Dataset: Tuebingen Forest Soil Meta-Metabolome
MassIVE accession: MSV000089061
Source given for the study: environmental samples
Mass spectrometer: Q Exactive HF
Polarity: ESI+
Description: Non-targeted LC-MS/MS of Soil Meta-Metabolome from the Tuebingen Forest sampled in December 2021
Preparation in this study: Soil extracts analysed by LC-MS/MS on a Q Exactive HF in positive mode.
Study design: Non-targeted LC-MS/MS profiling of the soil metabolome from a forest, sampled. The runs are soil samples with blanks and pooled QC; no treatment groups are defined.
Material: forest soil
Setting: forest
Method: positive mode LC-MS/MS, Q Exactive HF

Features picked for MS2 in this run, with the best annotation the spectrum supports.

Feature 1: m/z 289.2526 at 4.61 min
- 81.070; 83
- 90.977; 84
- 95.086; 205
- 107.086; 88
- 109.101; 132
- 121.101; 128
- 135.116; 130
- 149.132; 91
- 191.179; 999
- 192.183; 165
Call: Ion formula C20H33O+; adduct and structure open. Estimated probability 1.00.
Fragment ions: 191.179 C14H23+; 149.132 C11H17+; 135.116 C10H15+; 121.101 C9H13+; 109.101 C8H13+; 107.086 C8H11+; 95.086 C7H11+; 81.070 C6H9+

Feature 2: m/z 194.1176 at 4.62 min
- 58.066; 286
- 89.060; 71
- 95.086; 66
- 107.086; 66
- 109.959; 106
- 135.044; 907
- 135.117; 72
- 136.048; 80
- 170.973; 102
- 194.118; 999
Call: Ion formula C11H16NO2+; adduct and structure open. Estimated probability 0.96.
Fragment ions: 194.118 C11H16NO2+ precursor; 135.117 C10H15+; 135.044 C8H7O2+; 107.086 C8H11+; 95.086 C7H11+; 58.066 C3H8N+

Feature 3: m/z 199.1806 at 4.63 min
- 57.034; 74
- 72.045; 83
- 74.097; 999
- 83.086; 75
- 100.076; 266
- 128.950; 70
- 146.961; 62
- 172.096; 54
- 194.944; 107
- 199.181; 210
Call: C11H23N2O+; most likely C11H22N2O as [M+H]+. No structure assigned. Likely class: Organic carbonic acids and derivatives. Estimated probability 0.97.
Structure candidates for C11H22N2O [M+H]+, most likely first: 3-cyclohexyl-1,1-diethylurea, CCN(CC)C(=O)NC1CCCCC1: 0.45; other: 0.55
Fragment ions: 199.181 C11H23N2O+ precursor; 100.076 C5H10NO+; 83.086 C6H11+; 74.097 C4H12N+; 72.045 C3H6NO+; 57.034 C3H5O+

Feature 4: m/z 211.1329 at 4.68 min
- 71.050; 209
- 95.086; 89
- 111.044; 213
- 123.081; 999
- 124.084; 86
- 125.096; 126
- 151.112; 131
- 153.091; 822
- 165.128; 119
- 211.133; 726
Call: Ion formula C12H19O3+; adduct and structure open. Estimated probability 1.00.
Fragment ions: 211.133 C12H19O3+ precursor; 165.128 C11H17O+; 153.091 C9H13O2+; 151.112 C10H15O+; 125.096 C8H13O+; 123.081 C8H11O+; 111.044 C6H7O2+; 95.086 C7H11+; 71.050 C4H7O+

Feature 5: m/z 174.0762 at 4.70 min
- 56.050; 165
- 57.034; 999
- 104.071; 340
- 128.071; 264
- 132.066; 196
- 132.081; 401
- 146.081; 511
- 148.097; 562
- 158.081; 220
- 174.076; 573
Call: Ion formula C7H12NO4+; adduct and structure open. Estimated probability 0.98.
Fragment ions: 174.076 C7H12NO4+ precursor; 146.081 C6H12NO3+; 132.066 C5H10NO3+; 128.071 C6H10NO2+; 104.071 C4H10NO2+; 57.034 C3H5O+; 56.050 C3H6N+

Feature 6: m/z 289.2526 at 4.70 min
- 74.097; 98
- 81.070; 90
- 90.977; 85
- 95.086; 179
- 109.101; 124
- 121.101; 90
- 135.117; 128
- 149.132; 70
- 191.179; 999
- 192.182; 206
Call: Ion formula C20H33O+; adduct and structure open. Estimated probability 1.00.
Fragment ions: 191.179 C14H23+; 149.132 C11H17+; 135.117 C10H15+; 121.101 C9H13+; 109.101 C8H13+; 95.086 C7H11+; 81.070 C6H9+

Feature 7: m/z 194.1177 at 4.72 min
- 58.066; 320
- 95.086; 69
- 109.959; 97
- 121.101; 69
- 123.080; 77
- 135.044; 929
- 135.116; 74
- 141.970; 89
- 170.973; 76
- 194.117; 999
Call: Ion formula C11H16NO2+; adduct and structure open. Estimated probability 0.96.
Fragment ions: 194.117 C11H16NO2+ precursor; 135.116 C10H15+; 135.044 C8H7O2+; 123.080 C8H11O+; 121.101 C9H13+; 95.086 C7H11+; 58.066 C3H8N+

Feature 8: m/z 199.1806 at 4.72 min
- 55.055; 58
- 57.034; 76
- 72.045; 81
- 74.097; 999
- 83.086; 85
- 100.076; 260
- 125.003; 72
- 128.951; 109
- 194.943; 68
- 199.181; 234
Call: C11H23N2O+; most likely C11H22N2O as [M+H]+. No structure assigned. Estimated probability 0.97.
Structure candidates for C11H22N2O [M+H]+, most likely first: 3-cyclohexyl-1,1-diethylurea, CCN(CC)C(=O)NC1CCCCC1: 0.45; other: 0.55
Fragment ions: 199.181 C11H23N2O+ precursor; 100.076 C5H10NO+; 83.086 C6H11+; 74.097 C4H12N+; 72.045 C3H6NO+; 57.034 C3H5O+; 55.055 C4H7+

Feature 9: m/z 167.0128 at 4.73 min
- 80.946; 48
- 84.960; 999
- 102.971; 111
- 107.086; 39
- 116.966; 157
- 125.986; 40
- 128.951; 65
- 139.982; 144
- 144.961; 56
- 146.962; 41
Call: Unassigned.

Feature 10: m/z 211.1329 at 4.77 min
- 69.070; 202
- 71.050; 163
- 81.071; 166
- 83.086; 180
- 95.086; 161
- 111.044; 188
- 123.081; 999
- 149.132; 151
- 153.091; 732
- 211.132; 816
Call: Ion formula C12H19O3+; adduct and structure open. Estimated probability 0.99.
Fragment ions: 211.132 C12H19O3+ precursor; 153.091 C9H13O2+; 149.132 C11H17+; 123.081 C8H11O+; 111.044 C6H7O2+; 95.086 C7H11+; 83.086 C6H11+; 81.071 C6H9+; 71.050 C4H7O+; 69.070 C5H9+

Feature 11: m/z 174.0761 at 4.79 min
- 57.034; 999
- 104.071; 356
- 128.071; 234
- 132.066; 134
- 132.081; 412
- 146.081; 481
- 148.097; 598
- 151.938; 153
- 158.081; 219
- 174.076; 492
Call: Ion formula C7H12NO4+; adduct and structure open. Estimated probability 0.98.
Fragment ions: 174.076 C7H12NO4+ precursor; 146.081 C6H12NO3+; 132.066 C5H10NO3+; 128.071 C6H10NO2+; 104.071 C4H10NO2+; 57.034 C3H5O+

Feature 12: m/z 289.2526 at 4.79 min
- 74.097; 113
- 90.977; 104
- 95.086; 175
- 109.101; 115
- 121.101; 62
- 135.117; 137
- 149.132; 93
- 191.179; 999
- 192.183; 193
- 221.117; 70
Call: Ion formula C20H33O+; adduct and structure open. Estimated probability 1.00.
Fragment ions: 191.179 C14H23+; 149.132 C11H17+; 135.117 C10H15+; 121.101 C9H13+; 109.101 C8H13+; 95.086 C7H11+

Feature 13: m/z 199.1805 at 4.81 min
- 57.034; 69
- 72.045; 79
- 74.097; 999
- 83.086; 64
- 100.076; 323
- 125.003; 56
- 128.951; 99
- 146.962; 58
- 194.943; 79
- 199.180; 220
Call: C11H23N2O+; most likely C11H22N2O as [M+H]+. No structure assigned. Likely class: Organic carbonic acids and derivatives. Estimated probability 0.97.
Structure candidates for C11H22N2O [M+H]+, most likely first: 3-cyclohexyl-1,1-diethylurea, CCN(CC)C(=O)NC1CCCCC1: 0.45; other: 0.55
Fragment ions: 199.180 C11H23N2O+ precursor; 100.076 C5H10NO+; 83.086 C6H11+; 74.097 C4H12N+; 72.045 C3H6NO+; 57.034 C3H5O+

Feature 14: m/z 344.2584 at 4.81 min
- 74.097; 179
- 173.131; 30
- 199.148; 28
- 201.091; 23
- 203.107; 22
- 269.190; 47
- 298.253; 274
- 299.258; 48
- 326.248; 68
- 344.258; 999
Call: C22H34NO2+; most likely C22H33NO2 as [M+H]+. No structure assigned. Estimated probability 0.85.
Fragment ions: 344.258 C22H34NO2+ precursor; 326.248 C22H32NO+; 298.253 C21H32N+; 269.190 C19H25O+; 203.107 C13H15O2+; 201.091 C13H13O2+; 199.148 C15H19+; 74.097 C4H12N+

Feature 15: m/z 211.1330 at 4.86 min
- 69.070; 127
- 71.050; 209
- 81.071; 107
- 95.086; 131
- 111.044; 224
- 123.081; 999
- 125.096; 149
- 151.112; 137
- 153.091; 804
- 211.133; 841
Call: Ion formula C12H19O3+; adduct and structure open. Estimated probability 1.00.
Fragment ions: 211.133 C12H19O3+ precursor; 153.091 C9H13O2+; 151.112 C10H15O+; 125.096 C8H13O+; 123.081 C8H11O+; 111.044 C6H7O2+; 95.086 C7H11+; 81.071 C6H9+; 71.050 C4H7O+; 69.070 C5H9+

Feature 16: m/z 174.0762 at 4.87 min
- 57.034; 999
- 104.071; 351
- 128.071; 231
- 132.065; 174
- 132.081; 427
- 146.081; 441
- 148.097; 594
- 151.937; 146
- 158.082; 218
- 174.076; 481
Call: Ion formula C7H12NO4+; adduct and structure open. Estimated probability 0.98.
Fragment ions: 174.076 C7H12NO4+ precursor; 146.081 C6H12NO3+; 132.065 C5H10NO3+; 128.071 C6H10NO2+; 104.071 C4H10NO2+; 57.034 C3H5O+

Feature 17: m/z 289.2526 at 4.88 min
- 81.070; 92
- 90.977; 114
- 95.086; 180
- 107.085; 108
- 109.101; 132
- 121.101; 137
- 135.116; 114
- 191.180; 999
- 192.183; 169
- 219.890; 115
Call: Ion formula C20H33O+; adduct and structure open. Estimated probability 1.00.
Fragment ions: 191.180 C14H23+; 135.116 C10H15+; 121.101 C9H13+; 109.101 C8H13+; 107.085 C8H11+; 95.086 C7H11+; 81.070 C6H9+

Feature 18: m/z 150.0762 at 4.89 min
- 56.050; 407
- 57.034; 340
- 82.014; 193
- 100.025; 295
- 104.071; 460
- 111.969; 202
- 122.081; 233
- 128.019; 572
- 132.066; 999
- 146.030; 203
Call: C5H12NO4+; most likely C5H11NO4 as [M+H]+. No structure assigned. Estimated probability 0.94.
Fragment ions: 132.066 C5H10NO3+; 122.081 C4H12NO3+; 104.071 C4H10NO2+; 57.034 C3H5O+; 56.050 C3H6N+

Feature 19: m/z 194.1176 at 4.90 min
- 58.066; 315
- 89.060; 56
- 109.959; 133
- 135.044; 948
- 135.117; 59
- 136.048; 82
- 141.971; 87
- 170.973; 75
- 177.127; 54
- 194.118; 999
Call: Ion formula C11H16NO2+; adduct and structure open. Estimated probability 0.96.
Fragment ions: 194.118 C11H16NO2+ precursor; 135.117 C10H15+; 135.044 C8H7O2+; 58.066 C3H8N+

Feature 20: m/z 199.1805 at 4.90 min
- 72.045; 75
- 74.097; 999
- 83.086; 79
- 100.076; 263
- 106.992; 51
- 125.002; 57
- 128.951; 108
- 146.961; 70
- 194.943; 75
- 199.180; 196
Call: C11H23N2O+; most likely C11H22N2O as [M+H]+. No structure assigned. Likely class: Organic carbonic acids and derivatives. Estimated probability 0.97.
Structure candidates for C11H22N2O [M+H]+, most likely first: 3-cyclohexyl-1,1-diethylurea, CCN(CC)C(=O)NC1CCCCC1: 0.45; other: 0.55
Fragment ions: 199.180 C11H23N2O+ precursor; 100.076 C5H10NO+; 83.086 C6H11+; 74.097 C4H12N+; 72.045 C3H6NO+

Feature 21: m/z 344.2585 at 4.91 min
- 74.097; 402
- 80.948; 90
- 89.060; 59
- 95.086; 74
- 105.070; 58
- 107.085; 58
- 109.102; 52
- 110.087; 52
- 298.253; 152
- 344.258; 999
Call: Ion formula C22H34NO2+; adduct and structure open. Estimated probability 0.96.
Fragment ions: 344.258 C22H34NO2+ precursor; 298.253 C21H32N+; 109.102 C8H13+; 107.085 C8H11+; 105.070 C8H9+; 95.086 C7H11+; 74.097 C4H12N+

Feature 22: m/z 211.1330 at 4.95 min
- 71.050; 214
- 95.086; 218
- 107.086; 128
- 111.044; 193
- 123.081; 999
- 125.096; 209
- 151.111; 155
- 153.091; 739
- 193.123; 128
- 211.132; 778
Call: Ion formula C12H19O3+; adduct and structure open. Estimated probability 1.00.
Fragment ions: 211.132 C12H19O3+ precursor; 193.123 C12H17O2+; 153.091 C9H13O2+; 151.111 C10H15O+; 125.096 C8H13O+; 123.081 C8H11O+; 111.044 C6H7O2+; 107.086 C8H11+; 95.086 C7H11+; 71.050 C4H7O+

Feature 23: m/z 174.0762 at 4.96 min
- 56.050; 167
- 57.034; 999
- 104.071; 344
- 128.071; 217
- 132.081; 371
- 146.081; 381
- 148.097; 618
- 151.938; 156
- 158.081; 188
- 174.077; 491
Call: Ion formula C7H12NO4+; adduct and structure open. Estimated probability 0.98.
Fragment ions: 174.077 C7H12NO4+ precursor; 146.081 C6H12NO3+; 128.071 C6H10NO2+; 104.071 C4H10NO2+; 57.034 C3H5O+; 56.050 C3H6N+

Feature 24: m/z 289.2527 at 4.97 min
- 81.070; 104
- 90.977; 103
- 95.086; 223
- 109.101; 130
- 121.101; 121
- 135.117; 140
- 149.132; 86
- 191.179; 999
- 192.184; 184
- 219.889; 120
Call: Ion formula C20H33O+; adduct and structure open. Estimated probability 1.00.
Fragment ions: 191.179 C14H23+; 149.132 C11H17+; 135.117 C10H15+; 121.101 C9H13+; 109.101 C8H13+; 95.086 C7H11+; 81.070 C6H9+

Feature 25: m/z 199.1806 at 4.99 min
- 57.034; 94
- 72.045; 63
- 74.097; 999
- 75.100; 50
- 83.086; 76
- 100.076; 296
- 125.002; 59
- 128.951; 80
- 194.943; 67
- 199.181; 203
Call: C11H23N2O+; most likely C11H22N2O as [M+H]+. No structure assigned. Likely class: Organic carbonic acids and derivatives. Estimated probability 0.98.
Structure candidates for C11H22N2O [M+H]+, most likely first: 3-cyclohexyl-1,1-diethylurea, CCN(CC)C(=O)NC1CCCCC1: 0.45; other: 0.55
Fragment ions: 199.181 C11H23N2O+ precursor; 100.076 C5H10NO+; 83.086 C6H11+; 74.097 C4H12N+; 72.045 C3H6NO+; 57.034 C3H5O+

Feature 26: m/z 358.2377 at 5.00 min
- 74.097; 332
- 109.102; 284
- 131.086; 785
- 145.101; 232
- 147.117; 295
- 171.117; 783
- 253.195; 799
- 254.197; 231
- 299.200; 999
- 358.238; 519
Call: C22H32NO3+; most likely C22H31NO3 as [M+H]+. No structure assigned. Likely class: Prenol lipids. Estimated probability 0.82.
Fragment ions: 358.238 C22H32NO3+ precursor; 299.200 C20H27O2+; 253.195 C19H25+; 171.117 C13H15+; 147.117 C11H15+; 145.101 C11H13+; 131.086 C10H11+; 109.102 C8H13+; 74.097 C4H12N+

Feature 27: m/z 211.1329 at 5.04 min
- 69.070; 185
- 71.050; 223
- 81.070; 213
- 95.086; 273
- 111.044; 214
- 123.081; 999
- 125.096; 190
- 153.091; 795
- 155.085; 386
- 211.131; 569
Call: No annotation.

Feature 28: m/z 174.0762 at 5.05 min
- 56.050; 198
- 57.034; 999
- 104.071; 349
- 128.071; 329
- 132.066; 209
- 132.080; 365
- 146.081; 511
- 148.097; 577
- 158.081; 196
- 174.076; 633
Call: Ion formula C7H12NO4+; adduct and structure open. Estimated probability 0.98.
Fragment ions: 174.076 C7H12NO4+ precursor; 146.081 C6H12NO3+; 132.066 C5H10NO3+; 128.071 C6H10NO2+; 104.071 C4H10NO2+; 57.034 C3H5O+; 56.050 C3H6N+

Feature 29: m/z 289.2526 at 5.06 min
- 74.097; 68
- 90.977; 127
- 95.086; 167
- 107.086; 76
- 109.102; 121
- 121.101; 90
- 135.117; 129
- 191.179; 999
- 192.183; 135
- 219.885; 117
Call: Ion formula C20H33O+; adduct and structure open. Estimated probability 1.00.
Fragment ions: 191.179 C14H23+; 135.117 C10H15+; 121.101 C9H13+; 109.102 C8H13+; 107.086 C8H11+; 95.086 C7H11+

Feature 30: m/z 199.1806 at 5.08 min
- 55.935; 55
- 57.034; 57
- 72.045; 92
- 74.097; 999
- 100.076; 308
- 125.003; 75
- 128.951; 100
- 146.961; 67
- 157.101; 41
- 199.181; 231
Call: C11H23N2O+; most likely C11H22N2O as [M+H]+. No structure assigned. Estimated probability 0.98.
Structure candidates for C11H22N2O [M+H]+, most likely first: 3-cyclohexyl-1,1-diethylurea, CCN(CC)C(=O)NC1CCCCC1: 0.45; other: 0.55
Fragment ions: 199.181 C11H23N2O+ precursor; 100.076 C5H10NO+; 74.097 C4H12N+; 72.045 C3H6NO+; 57.034 C3H5O+

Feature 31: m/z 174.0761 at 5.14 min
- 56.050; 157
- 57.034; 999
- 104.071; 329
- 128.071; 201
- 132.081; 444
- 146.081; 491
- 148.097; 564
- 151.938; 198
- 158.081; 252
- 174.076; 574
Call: Ion formula C7H12NO4+; adduct and structure open. Estimated probability 0.98.
Fragment ions: 174.076 C7H12NO4+ precursor; 146.081 C6H12NO3+; 128.071 C6H10NO2+; 104.071 C4H10NO2+; 57.034 C3H5O+; 56.050 C3H6N+

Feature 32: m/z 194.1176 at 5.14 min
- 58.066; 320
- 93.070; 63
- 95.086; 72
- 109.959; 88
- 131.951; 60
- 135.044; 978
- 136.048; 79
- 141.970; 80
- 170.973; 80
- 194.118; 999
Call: Ion formula C11H16NO2+; adduct and structure open. Estimated probability 1.00.
Structure candidates for C11H16NO2 [M]+, most likely first: (4-carboxyphenyl)methyl-trimethylazanium, C[N+](C)(C)Cc1ccc(C(=O)O)cc1: 0.30; other: 0.70
Fragment ions: 194.118 C11H16NO2+ precursor; 135.044 C8H7O2+; 95.086 C7H11+; 93.070 C7H9+; 58.066 C3H8N+

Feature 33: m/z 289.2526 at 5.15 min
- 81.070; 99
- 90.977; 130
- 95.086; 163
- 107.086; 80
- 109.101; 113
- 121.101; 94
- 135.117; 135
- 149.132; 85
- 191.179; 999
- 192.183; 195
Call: Ion formula C20H33O+; adduct and structure open. Estimated probability 1.00.
Fragment ions: 191.179 C14H23+; 149.132 C11H17+; 135.117 C10H15+; 121.101 C9H13+; 109.101 C8H13+; 107.086 C8H11+; 95.086 C7H11+; 81.070 C6H9+

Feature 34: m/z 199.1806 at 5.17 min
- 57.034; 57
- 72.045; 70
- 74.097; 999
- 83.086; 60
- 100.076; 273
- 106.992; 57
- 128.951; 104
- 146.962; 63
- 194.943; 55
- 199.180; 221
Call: C11H23N2O+; most likely C11H22N2O as [M+H]+. No structure assigned. Likely class: Organic carbonic acids and derivatives. Estimated probability 0.97.
Structure candidates for C11H22N2O [M+H]+, most likely first: 3-cyclohexyl-1,1-diethylurea, CCN(CC)C(=O)NC1CCCCC1: 0.45; other: 0.55
Fragment ions: 199.180 C11H23N2O+ precursor; 100.076 C5H10NO+; 83.086 C6H11+; 74.097 C4H12N+; 72.045 C3H6NO+; 57.034 C3H5O+

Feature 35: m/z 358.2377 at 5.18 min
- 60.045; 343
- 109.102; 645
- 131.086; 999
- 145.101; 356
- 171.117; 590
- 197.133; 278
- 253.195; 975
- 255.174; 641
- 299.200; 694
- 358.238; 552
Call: C22H32NO3+; most likely C22H31NO3 as [M+H]+. No structure assigned. Estimated probability 0.80.
Fragment ions: 358.238 C22H32NO3+ precursor; 299.200 C20H27O2+; 255.174 C18H23O+; 253.195 C19H25+; 197.133 C15H17+; 171.117 C13H15+; 145.101 C11H13+; 131.086 C10H11+; 109.102 C8H13+; 60.045 C2H6NO+

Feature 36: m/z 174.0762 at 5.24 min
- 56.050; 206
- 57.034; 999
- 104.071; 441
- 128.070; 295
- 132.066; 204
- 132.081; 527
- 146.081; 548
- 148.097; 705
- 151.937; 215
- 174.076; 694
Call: Ion formula C7H12NO4+; adduct and structure open. Estimated probability 0.98.
Fragment ions: 174.076 C7H12NO4+ precursor; 146.081 C6H12NO3+; 132.066 C5H10NO3+; 128.070 C6H10NO2+; 104.071 C4H10NO2+; 57.034 C3H5O+; 56.050 C3H6N+

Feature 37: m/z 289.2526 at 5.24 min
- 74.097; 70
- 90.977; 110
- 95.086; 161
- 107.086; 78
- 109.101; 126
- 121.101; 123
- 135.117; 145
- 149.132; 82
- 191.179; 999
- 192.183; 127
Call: Ion formula C20H33O+; adduct and structure open. Estimated probability 1.00.
Fragment ions: 191.179 C14H23+; 149.132 C11H17+; 135.117 C10H15+; 121.101 C9H13+; 109.101 C8H13+; 107.086 C8H11+; 95.086 C7H11+

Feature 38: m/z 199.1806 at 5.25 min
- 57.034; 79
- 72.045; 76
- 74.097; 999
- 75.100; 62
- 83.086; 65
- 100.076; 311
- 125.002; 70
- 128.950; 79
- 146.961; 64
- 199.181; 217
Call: C11H23N2O+; most likely C11H22N2O as [M+H]+. No structure assigned. Likely class: Organic carbonic acids and derivatives. Estimated probability 0.97.
Structure candidates for C11H22N2O [M+H]+, most likely first: 3-cyclohexyl-1,1-diethylurea, CCN(CC)C(=O)NC1CCCCC1: 0.45; other: 0.55
Fragment ions: 199.181 C11H23N2O+ precursor; 100.076 C5H10NO+; 83.086 C6H11+; 74.097 C4H12N+; 72.045 C3H6NO+; 57.034 C3H5O+
